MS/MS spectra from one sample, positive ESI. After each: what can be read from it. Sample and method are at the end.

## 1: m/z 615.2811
strong (>30%): 247.1117 615.2806 [C26H43N6O9S+ precursor]
medium (5-30%): 129.1022 [C6H13N2O+] 240.1348 [C11H18N3O3+] 248.1147 369.1763 [C16H25N4O6+]
weak (<5%): 84.0811 [C5H10N+] 150.0582 [C5H12NO2S+] 181.0974 [C9H13N2O2+] 209.0920 [C10H13N2O3+] 222.1240 [C11H16N3O2+] 286.1405 [C12H20N3O5+] 351.1671 358.1434 376.1535 466.2311
Interpretation: C26H43N6O9S+; most likely C26H42N6O9S as [M+H]+. No structure assigned. Likely class: Polypeptides. Elutes at 85 s.
Ranked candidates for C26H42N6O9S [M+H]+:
CSCCC(NC(=O)C1CCCN1C(=O)C(CCC(=O)O)NC(=O)C(CCCCN)NC(=O)C1CCC(=O)N1)C(=O)O (in silico), p=0.23
not listed, p=0.77

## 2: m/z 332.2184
strong (>30%): 187.1446 [C9H19N2O2+ loss of C6H11NO3]
medium (5-30%): 86.0963 [C5H12N+] 142.1234 [C8H16NO+ loss of C7H14N2O4] 188.1488 215.1385 [C10H19N2O3+ loss of C5H11NO2]
Interpretation: C15H30N3O5+; most likely C15H29N3O5 as [M+H]+. No structure assigned. Likely class: Carboxylic acids and derivatives. Elutes at 109 s.
Ranked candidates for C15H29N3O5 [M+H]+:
Thr-Leu-Val, CC(C)CC(NC(=O)C(N)C(C)O)C(=O)NC(C(=O)O)C(C)C, p=0.16
Thr-Ile-Val, CCC(C)C(NC(=O)C(N)C(C)O)C(=O)NC(C(=O)O)C(C)C, p=0.11
not listed, p=0.73

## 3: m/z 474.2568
strong (>30%): 86.0955 [C5H12N+] 214.1198 243.1341 [C11H19N2O4+] 244.0937 [C9H14N3O5+] 261.1432 343.1655 [C19H23N2O4+ loss of CH13N3O4] 375.1890 474.2552 [C20H36N5O8+ precursor]
medium (5-30%): 87.0563 [C3H7N2O+] 102.0540 129.1046 132.1023 [C6H14NO2+] 136.0404 [C7H6NO2+] 169.0967 [C8H13N2O2+] 181.0585 186.1233 [C8H16N3O2+] 197.0903 197.1295 [C10H17N2O2+] 199.0764 [C13H11O2+] 216.0992 229.1617 411.2200
Interpretation: C20H36N5O8+; most likely C20H35N5O8 as [M+H]+. No structure assigned. Elutes at 118 s.
Ranked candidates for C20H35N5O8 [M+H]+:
CC(C)CC(NC(=O)C(CCC(=O)O)NC(=O)C(CC(N)=O)NC(=O)C(N)C(C)C)C(=O)O (in silico), p=0.10
CCC(C)C(NC(=O)C(CCC(=O)O)NC(=O)C(CC(N)=O)NC(=O)C(N)C(C)C)C(=O)O (in silico), p=0.05
not listed, p=0.85

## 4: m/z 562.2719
strong (>30%): 86.0960 [C5H12N+] 173.1278 [C8H17N2O2+] 197.1302 215.1025 [C9H15N2O4+] 215.1387 [C10H19N2O3+] 249.0698 296.1971 [C15H26N3O3+] 348.1403 [C13H22N3O8+] 562.2719 [C23H40N5O11+ precursor]
medium (5-30%): 134.0457 147.0782 187.1080 [C8H15N2O3+] 187.1447 [C9H19N2O2+] 201.1235 [C9H17N2O3+] 297.1970 [C19H25N2O+] 314.2072 [C15H28N3O4+] 316.1529 349.1449 429.2355 449.1836 544.2617 [C23H38N5O10+ loss of H2O] 559.3287
Interpretation: C23H40N5O11+; most likely C23H39N5O11 as [M+H]+. No structure assigned. Likely class: Carboxylic acids and derivatives. Elutes at 114 s.

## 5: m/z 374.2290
strong (>30%): 86.0966 [C5H12N+] 136.0757 [C8H10NO+] 199.1808 [C11H23N2O+ loss of C6H9NO5] 227.1756 [C12H23N2O2+ loss of C5H9NO4]
medium (5-30%): 116.0699 [C5H10NO2+] 119.0483 130.0504 [C5H8NO3+] 148.0607 [C5H10NO4+] 200.1837 235.1446 261.1442 [C11H21N2O5+ loss of C6H11NO] 263.1409 [C14H19N2O3+ loss of C3H13NO3]
weak (<5%): 147.0771 [C5H11N2O3+] 229.1531
Interpretation: C17H32N3O6+; most likely C17H31N3O6 as [M+H]+. No structure assigned. Elutes at 95 s.
Ranked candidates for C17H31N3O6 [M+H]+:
Leu-Leu-Glu, CC(C)CC(N)C(=O)NC(CC(C)C)C(=O)NC(CCC(=O)O)C(=O)O, p=0.09
Leu-Ile-Glu, CCC(C)C(NC(=O)C(N)CC(C)C)C(=O)NC(CCC(=O)O)C(=O)O, p=0.06
Ile-Leu-Glu, CCC(C)C(N)C(=O)NC(CC(C)C)C(=O)NC(CCC(=O)O)C(=O)O, p=0.05
Ile-Ile-Glu, CCC(C)C(N)C(=O)NC(C(=O)NC(CCC(=O)O)C(=O)O)C(C)CC, p=0.04
not listed, p=0.76

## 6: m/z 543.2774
strong (>30%): 86.0962 [C5H12N+] 247.1301 300.1564 [C13H22N3O5+] 373.1726 [C15H25N4O7+ loss of C8H14N2O2]
medium (5-30%): 84.0447 [C4H6NO+] 115.0871 [C5H11N2O+] 130.0493 [C5H8NO3+] 141.0648 148.0610 159.0766 [C6H11N2O3+] 187.0716 198.1264 226.1200 241.0831 258.1101 259.0940 276.1222 [C15H18NO4+] 360.2139 [C16H30N3O6+ loss of C7H9N3O3] 371.2293 374.1768 399.2259 543.2786 [C23H39N6O9+ precursor]
Interpretation: C23H39N6O9+; most likely C23H38N6O9 as [M+H]+. No structure assigned. Elutes at 116 s.

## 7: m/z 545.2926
strong (>30%): 244.1301 [C10H18N3O4+]
medium (5-30%): 86.0971 [C5H12N+] 130.0489 147.0776 [C5H11N2O3+] 245.1338 284.1603 [C13H22N3O4+] 345.1815 357.2145 545.2878
weak (<5%): 543.2859
Interpretation: C23H41N6O9+; most likely C23H40N6O9 as [M+H]+. No structure assigned. Likely class: Polypeptides. Elutes at 111 s.

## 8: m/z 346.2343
strong (>30%): 86.0961 [C5H12N+] 199.1817 [C11H23N2O+ loss of C5H9NO4] 227.1763 [C12H23N2O2+ loss of C4H9NO3]
medium (5-30%): 87.0987 101.0687 116.0710 [C5H10NO2+] 136.0748 [C8H10NO+] 157.0978 [C7H13N2O2+ loss of C9H19NO3] 170.0613 200.1429 [C14H18N+ loss of C2H14N2O5] 200.1932 205.1040 215.1440 [C15H19O+ loss of CH13N3O4] 222.1130 344.1725
weak (<5%): 104.0501 [C7H6N+] 227.1335 228.1293 233.0948 328.2204
Interpretation: C16H32N3O5+; most likely C16H31N3O5 as [M+H]+. No structure assigned. Elutes at 107 s.

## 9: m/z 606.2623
strong (>30%): 203.1030 [C8H15N2O4+] 231.0980 [C9H15N2O5+] 245.0771 [C9H13N2O6+] 346.1260 376.1726 [C15H26N3O8+] 475.1682 [C18H27N4O11+ loss of C6H13NO2] 606.2629 [C24H40N5O13+ precursor]
medium (5-30%): 84.0441 [C4H6NO+] 102.0546 [C4H8NO2+] 140.0713 [C7H10NO2+] 181.0613 [C8H9N2O3+] 217.0834 [C8H13N2O5+] 243.1343 [C11H19N2O4+] 246.0805 261.1436 347.1275 358.1624 [C15H24N3O7+] 377.1758 447.1731 [C17H27N4O10+ loss of C7H13NO3] 457.1571 [C18H25N4O10+ loss of C6H15NO3] 476.1717 588.2514 [C24H38N5O12+ loss of H2O]
Interpretation: C24H40N5O13+; most likely C24H39N5O13 as [M+H]+. No structure assigned. Elutes at 114 s.

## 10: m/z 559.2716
strong (>30%): 244.1300 [C10H18N3O4+]
medium (5-30%): 86.0968 [C5H12N+] 130.0499 [C5H8NO3+] 147.0769 [C5H11N2O3+] 245.1329 559.2699 [C23H39N6O10+ precursor]
weak (<5%): 357.2130
Interpretation: C23H39N6O10+; most likely C23H38N6O10 as [M+H]+. No structure assigned. Likely class: Polypeptides. Elutes at 92 s.

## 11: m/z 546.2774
strong (>30%): 86.0965 [C5H12N+] 187.0714 [C7H11N2O4+] 247.1298 [C10H19N2O5+] 300.1561 [C13H22N3O5+] 373.1735 399.2262
medium (5-30%): 102.0545 [C4H8NO2+] 141.0654 [C6H9N2O2+] 148.0606 [C5H10NO4+] 159.0765 [C6H11N2O3+] 185.1635 213.1629 [C16H21+] 226.1184 [C10H16N3O3+] 258.1088 [C10H16N3O5+] 259.0958 [C15H15O4+] 272.1601 [C12H22N3O4+] 301.1586 360.2160 [C21H30NO4+ loss of C2H10N4O6] 371.2299 374.1764 543.2835 546.2767
Interpretation: C23H40N5O10+; most likely C23H39N5O10 as [M+H]+. No structure assigned. Elutes at 116 s.

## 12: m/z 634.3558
strong (>30%): 244.1300 634.3555 [C30H48N7O8+ precursor]
medium (5-30%): 129.1015 [C6H13N2O+] 136.0766 [C8H10NO+] 147.0761 [C5H11N2O3+] 245.1314 256.1681 292.1665 [C15H22N3O3+] 343.1987 [C15H27N4O5+] 391.2368
weak (<5%): 84.0811 [C5H10N+] 130.0497 [C5H8NO3+] 227.1030
Interpretation: C30H48N7O8+; most likely C30H47N7O8 as [M+H]+. No structure assigned. Likely class: Carboxylic acids and derivatives. Elutes at 91 s.
Ranked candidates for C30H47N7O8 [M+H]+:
CC(C)C(NC(=O)C(CCCCN)NC(=O)C(N)Cc1ccc(O)cc1)C(=O)N1CCCC1C(=O)NC(CCC(N)=O)C(=O)O (in silico), p=0.21
CC(C)C(NC(=O)C(Cc1ccc(O)cc1)NC(=O)C(N)CCCCN)C(=O)N1CCCC1C(=O)NC(CCC(N)=O)C(=O)O (in silico), p=0.04
not listed, p=0.75

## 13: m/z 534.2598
strong (>30%): 120.0479 [C4H10NOS+] 229.1559 [C11H21N2O3+] 288.1026 306.1123 [C11H20N3O5S+]
medium (5-30%): 120.0803 [C8H10N+] 129.1037 131.0812 [C5H11N2O2+] 141.0658 [C6H9N2O2+] 148.0420 [C5H10NO2S+] 167.0797 195.0767 [C9H11N2O3+] 201.1221 224.1067 230.1576 289.1060 307.1161 312.1965 376.1907 [C16H30N3O5S+ loss of C6H10N2O3] 470.2599 [C21H36N5O7+ loss of CH4OS] 516.2469 [C22H38N5O7S+ loss of H2O] 531.2455 534.2585 [C22H40N5O8S+ precursor]
Interpretation: C22H40N5O8S+; most likely C22H39N5O8S as [M+H]+. No structure assigned. Likely class: Polypeptides. Elutes at 120 s.

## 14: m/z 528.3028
strong (>30%): 183.1501 [C10H19N2O+] 211.1452 [C11H19N2O2+] 217.1188 [C9H17N2O4+] 312.1929 [C15H26N3O4+] 318.1674 [C13H24N3O6+] 528.3030 [C24H42N5O8+ precursor]
medium (5-30%): 86.0967 [C5H12N+] 199.1089 [C9H15N2O3+] 218.1211 244.1306 313.1957 319.1709 341.2182 510.2914 [C24H40N5O7+ loss of H2O]
weak (<5%): 184.1528 212.1469 268.1652 [C13H22N3O3+] 294.1832 300.1559 [C13H22N3O5+]
Interpretation: C24H42N5O8+; most likely C24H41N5O8 as [M+H]+. No structure assigned. Likely class: Polypeptides. Elutes at 108 s.
Ranked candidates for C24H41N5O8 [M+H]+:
CC(C)CC(NC(=O)C1CCCN1)C(=O)NC(C(=O)N1CCCC1C(=O)NC(C(=O)O)C(C)O)C(C)O (in silico), p=0.13
CCC(C)C(NC(=O)C1CCCN1)C(=O)NC(C(=O)N1CCCC1C(=O)NC(C(=O)O)C(C)O)C(C)O (in silico), p=0.05
not listed, p=0.82

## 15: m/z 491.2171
strong (>30%): 229.1552 [C11H21N2O3+]
medium (5-30%): 101.0230 [C4H5O3+] 171.0768 [C7H11N2O3+] 182.0453 [C8H8NO4+] 230.1576 246.0428 [C9H12NO5S+] 263.0695 360.6888
weak (<5%): 361.1900 [C15H29N4O4S+ loss of C5H6O4] 491.2174 [C20H35N4O8S+ precursor]
Interpretation: C20H35N4O8S+; most likely C20H34N4O8S as [M+H]+. No structure assigned. Likely class: Polypeptides. Elutes at 90 s.

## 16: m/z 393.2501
strong (>30%): 197.1287 [C10H17N2O2+ loss of C10H16N2O2]
medium (5-30%): 84.0813 [C5H10N+] 86.0959 [C5H12N+] 120.0826 129.1004 133.0615 [C4H9N2O3+] 169.1356 198.1327 199.1100 217.1173 [C9H17N2O4+ loss of C11H16N2]
weak (<5%): 391.1870
Interpretation: The ion is C20H33N4O4+. Elutes at 105 s.

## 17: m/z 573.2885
strong (>30%): 187.1081 [C8H15N2O3+] 199.1079 [C9H15N2O3+] 227.1027 573.2883 [C24H41N6O10+ precursor]
medium (5-30%): 86.0972 [C5H12N+] 130.0500 [C5H8NO3+] 197.1281 [C10H17N2O2+] 215.1394 [C10H19N2O3+] 217.0823 234.1091 [C8H16N3O5+] 268.0943 330.1700 [C19H24NO4+] 340.1856 347.1927 [C14H27N4O6+] 367.1640 [C21H23N2O4+] 385.1726 [C16H25N4O7+ loss of C8H16N2O3] 401.2393 428.2172 [C23H30N3O5+ loss of CH11N3O5] 429.2355 [C19H33N4O7+ loss of C5H8N2O3] 454.2332 511.2843 556.2733
Interpretation: C24H41N6O10+; most likely C24H40N6O10 as [M+H]+. No structure assigned. Likely class: Polypeptides. Elutes at 88 s.
Ranked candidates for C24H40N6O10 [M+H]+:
CC(C)CC(NC(=O)C(CCC(=O)O)NC(=O)C1CCCN1)C(=O)NC(CC(N)=O)C(=O)NC(C(=O)O)C(C)O (in silico), p=0.11
not listed, p=0.89

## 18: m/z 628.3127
strong (>30%): 628.3126 [C27H46N7O8S+ precursor]
medium (5-30%): 104.0527 [C4H10NS+] 129.1020 [C6H13N2O+] 147.1127 [C6H15N2O2+] 244.1661 [C11H22N3O3+] 314.1175
weak (<5%): 84.0808 [C5H10N+] 105.0546 130.0864 [C6H12NO2+] 141.1029 [C7H13N2O+] 155.0817 [C7H11N2O2+] 183.0768 [C8H11N2O3+] 209.1300 226.1542 [C11H20N3O2+] 238.1206 245.1684 315.1191 315.2042 385.1568
Interpretation: C27H46N7O8S+; most likely C27H45N7O8S as [M+H]+. No structure assigned. Likely class: Polypeptides. Elutes at 85 s.
Ranked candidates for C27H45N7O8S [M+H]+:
CSCCC(NC(=O)C(C)NC(=O)C1CCC(=O)N1)C(=O)NC(C)C(=O)N1CCCC1C(=O)NC(CCCCN)C(=O)O (in silico), p=0.20
not listed, p=0.80

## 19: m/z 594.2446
strong (>30%): 138.0555 [C7H8NO2+] 219.0803 348.1234 376.1713 [C15H26N3O8+] 463.1508 594.2446 [C23H40N5O11S+ precursor]
medium (5-30%): 86.0965 [C5H12N+] 127.0869 [C6H11N2O+] 132.1019 [C6H14NO2+] 139.0568 155.0826 [C7H11N2O2+] 202.0531 [C8H12NO3S+] 213.0872 [C9H13N2O4+] 220.0833 256.1302 [C11H18N3O4+] 284.1245 [C12H18N3O5+] 358.1616 [C15H24N3O7+] 399.1520 464.1516 523.2084 [C20H35N4O10S+ loss of C3H5NO] 530.2460 576.2332 [C23H38N5O10S+ loss of H2O]
Interpretation: C23H40N5O11S+; most likely C23H39N5O11S as [M+H]+. No structure assigned. Elutes at 82 s.

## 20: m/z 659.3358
strong (>30%): 659.3365 [C27H47N8O11+ precursor]
medium (5-30%): 86.0963 [C5H12N+] 129.1019 [C6H13N2O+] 132.0772 [C4H10N3O2+] 171.1135 [C8H15N2O2+] 243.1099 258.1096 259.0938 384.2265 390.1618 [C14H24N5O8+] 512.2853 642.3112 [C27H44N7O11+ loss of NH3]
weak (<5%): 87.0553 [C3H7N2O+] 157.0965 [C7H13N2O2+] 226.0809 247.0732 276.1198 314.0983 355.1289 373.1362 [C14H21N4O8+] 489.2285 495.2595
Interpretation: C27H47N8O11+; most likely C27H46N8O11 as [M+H]+. No structure assigned. Elutes at 99 s.

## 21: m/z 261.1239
strong (>30%): 107.0491 [C7H7O+ loss of C7H10N2O2] 136.0763 [C8H10NO+ loss of C6H7NO2] 261.1237 [C14H17N2O3+ precursor]
medium (5-30%): 86.0964 [C5H12N+ loss of C9H5NO3] 113.0714 [C5H9N2O+ loss of C9H8O2] 154.0725 155.0816 [C7H11N2O2+ loss of C7H6O] 157.1336 233.1290 [C13H17N2O2+ loss of CO] 244.1655
weak (<5%): 98.0607 [C5H8NO+ loss of C9H9NO2] 108.0516 110.0706 119.0482 [C8H7O+ loss of C6H10N2O2] 129.1029 [C6H13N2O+ loss of C8H4O2] 137.0777 147.0426 153.0656 [C7H9N2O2+ loss of C7H8O] 156.0850 185.1311 188.1035 244.1070
Interpretation: The ion is C14H17N2O3+. Possibly formed in the source. Elutes at 85 s.

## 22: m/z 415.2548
strong (>30%): 197.1291 [C10H17N2O2+] 316.1872 [C14H26N3O5+ loss of C5H9NO] 415.2554 [C19H35N4O6+ precursor]
medium (5-30%): 86.0959 [C5H12N+] 127.1232 [C7H15N2+] 133.0614 [C4H9N2O3+] 169.1343 [C9H17N2O+] 183.1136 [C9H15N2O2+] 183.1489 [C10H19N2O+] 198.1356 211.1460 219.1342 [C9H19N2O4+ loss of C10H16N2O2] 282.1819 [C14H24N3O3+ loss of C5H11NO3] 310.2115 [C16H28N3O3+ loss of C3H7NO3] 317.1870 [C18H25N2O3+ loss of CH10N2O3]
weak (<5%): 294.1449 397.2480
Interpretation: C19H35N4O6+; most likely C19H34N4O6 as [M+H]+. No structure assigned. Likely class: Polypeptides. Elutes at 96 s.
Ranked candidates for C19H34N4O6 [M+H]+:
CC(C)CC(NC(=O)C1CCCN1C(=O)C(N)C(C)C)C(=O)NC(CO)C(=O)O (in silico), p=0.07
CCC(C)C(NC(=O)C1CCCN1C(=O)C(N)C(C)C)C(=O)NC(CO)C(=O)O (in silico), p=0.05
not listed, p=0.88

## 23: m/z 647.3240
strong (>30%): 215.1392 [C10H19N2O3+] 243.1338 314.1703 [C14H24N3O5+] 413.2414 542.2814 [C24H40N5O9+ loss of C3H7NO3] 647.3246 [C27H47N6O12+ precursor]
medium (5-30%): 86.0954 102.0564 143.1180 [C7H15N2O+] 171.1117 173.0921 [C7H13N2O3+] 201.0865 [C8H13N2O4+] 217.0828 229.1183 235.0906 244.1410 [C9H18N5O3+] 300.1570 315.1736 385.2462 405.1989 414.2463 429.1963
Interpretation: C27H47N6O12+; most likely C27H46N6O12 as [M+H]+. No structure assigned. Likely class: Carboxylic acids and derivatives. Elutes at 109 s.

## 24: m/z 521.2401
strong (>30%): 261.1239 [C14H17N2O3+]
medium (5-30%): 136.0758 [C8H10NO+] 155.0819 [C7H11N2O2+] 262.1288 332.1291 [C21H18NO3+ loss of C7H15N3O3] 360.6892 361.1873 [C18H25N4O4+ loss of C10H8O2]
Interpretation: The ion is C28H33N4O6+. Elutes at 99 s.

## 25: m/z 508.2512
strong (>30%): 110.0710 [C5H8N3+] 508.2524 [C22H34N7O7+ precursor]
medium (5-30%): 86.0963 [C5H12N+] 227.1146 [C9H15N4O3+] 391.2090 [C18H27N6O4+ loss of C4H7NO3] 419.2037 [C19H27N6O5+ loss of C3H7NO2]
weak (<5%): 83.0598 [C4H7N2+] 93.0442 [C5H5N2+] 111.0743 209.1055 392.2105 420.2066 490.2406 [C22H32N7O6+ loss of H2O]
Interpretation: C22H34N7O7+; most likely C22H33N7O7 as [M+H]+. No structure assigned. Likely class: Polypeptides. Elutes at 122 s.
Ranked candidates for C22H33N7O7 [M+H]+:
CCC(C)C(NC(=O)CNC(=O)C1CCC(=O)N1)C(=O)NC(Cc1cnc[nH]1)C(=O)NC(C)C(=O)O (in silico), p=0.21
not listed, p=0.79

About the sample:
Organism or sample type: Escherichia coli
Instrument: maXis 4G
Preparation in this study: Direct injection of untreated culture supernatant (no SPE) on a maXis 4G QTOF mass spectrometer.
Method: direct injection, maXis 4G
Material: culture supernatant
Setting: American Gut bloom isolates
Extract: untreated, no SPE
Title: AMG Bloom Attack untreated supernatant
